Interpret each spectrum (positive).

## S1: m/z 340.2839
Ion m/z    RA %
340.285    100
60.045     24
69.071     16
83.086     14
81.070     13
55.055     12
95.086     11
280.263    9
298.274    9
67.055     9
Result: The ion is C20H38NO3+. Estimated probability 1.00. Energy setting: 27.5.
Peak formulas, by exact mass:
55.055: C4H7+
60.045: C2H6NO+
67.055: C5H7+
69.071: C5H9+
81.070: C6H9+
83.086: C6H11+
95.086: C7H11+
280.263: C18H34NO+
298.274: C18H36NO2+
340.285: precursor

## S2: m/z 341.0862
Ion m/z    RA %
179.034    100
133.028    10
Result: Putatively Esculin (C15H16O9, [M+H]+): O=c1ccc2cc(OC3OC(CO)C(O)C(O)C3O)c(O)cc2o1 The spectrum does not separate it from Daphnin (O=c1ccc2ccc(OC3OC(CO)C(O)C(O)C3O)c(O)c2o1). (Phenylpropanoids and polyketides / Coumarins and derivatives). Energy setting: 27.5.
Peak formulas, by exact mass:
133.028: C8H5O2+
179.034: C9H7O4+

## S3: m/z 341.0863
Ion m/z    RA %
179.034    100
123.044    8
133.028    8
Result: [M+H]+, C15H16O9, O=c1ccc2cc(OC3OC(CO)C(O)C(O)C3O)c(O)cc2o1, Esculin [level 2] The spectrum does not separate it from Cichoriin (O=c1ccc2cc(O)c(OC3OC(CO)C(O)C(O)C3O)cc2o1). Energy setting: 27.5.
Peak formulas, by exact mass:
123.044: C7H7O2+
133.028: C8H5O2+
179.034: C9H7O4+

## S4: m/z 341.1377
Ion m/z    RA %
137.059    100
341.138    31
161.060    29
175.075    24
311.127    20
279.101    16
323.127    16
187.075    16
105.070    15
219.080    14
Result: The ion is C20H21O5+. Estimated probability 1.00. Energy setting: 27.5.
Peak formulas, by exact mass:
105.070: C8H9+
137.059: C8H9O2+
161.060: C10H9O2+
175.075: C11H11O2+
187.075: C12H11O2+
219.080: C16H11O+
279.101: C18H15O3+
323.127: C20H19O4+
341.138: precursor

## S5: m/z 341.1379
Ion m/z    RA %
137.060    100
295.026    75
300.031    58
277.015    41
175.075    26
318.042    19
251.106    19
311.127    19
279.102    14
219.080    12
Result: The ion is C20H21O5+. Estimated probability 0.99. Energy setting: 27.5.
Possible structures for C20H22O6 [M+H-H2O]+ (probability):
Dehydrodiconiferyl alcohol, COc1cc(C2Oc3c(OC)cc(C=CCO)cc3C2CO)ccc1O 0.14
other 0.86
Peak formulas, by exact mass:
137.060: C8H9O2+
175.075: C11H11O2+
219.080: C16H11O+
251.106: C17H15O2+
279.102: C18H15O3+
311.127: C19H19O4+

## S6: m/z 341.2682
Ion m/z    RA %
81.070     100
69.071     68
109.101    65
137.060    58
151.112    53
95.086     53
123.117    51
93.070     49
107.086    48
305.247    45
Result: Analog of FA 18:2;O; mass difference +44.0262, +C2H4O. 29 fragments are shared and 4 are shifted. Ion C20H37O4+, neutral C20H36O4. The scaffold is a hypothesis. Energy setting: 27.5.
Peak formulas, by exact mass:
69.071: C5H9+
81.070: C6H9+
93.070: C7H9+
95.086: C7H11+
107.086: C8H11+
109.101: C8H13+
123.117: C9H15+
151.112: C10H15O+
305.247: C20H33O2+

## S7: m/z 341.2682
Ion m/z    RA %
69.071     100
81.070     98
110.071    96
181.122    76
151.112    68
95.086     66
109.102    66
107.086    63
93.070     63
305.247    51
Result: The ion is C20H37O4+. Estimated probability 1.00. Energy setting: 27.5.
Peak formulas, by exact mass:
69.071: C5H9+
81.070: C6H9+
93.070: C7H9+
95.086: C7H11+
107.086: C8H11+
109.102: C8H13+
151.112: C10H15O+
181.122: C11H17O2+
305.247: C20H33O2+

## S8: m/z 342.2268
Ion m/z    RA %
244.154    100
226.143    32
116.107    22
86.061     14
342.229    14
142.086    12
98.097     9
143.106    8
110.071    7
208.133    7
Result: Tentative composition C18H32NO5+. Estimated probability 0.82. Energy setting: 27.5.
Peak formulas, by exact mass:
86.061: C4H8NO+
98.097: C6H12N+
116.107: C6H14NO+
142.086: C7H12NO2+
143.106: C8H15O2+
208.133: C12H18NO2+
226.143: C12H20NO3+
244.154: C12H22NO4+
342.229: precursor

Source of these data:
Study organism: Coriandrum sativum
Instrument: Q Exactive
Dataset: Reference metabolome of Coriandrum sativum, several tissues, redundant spectra removed
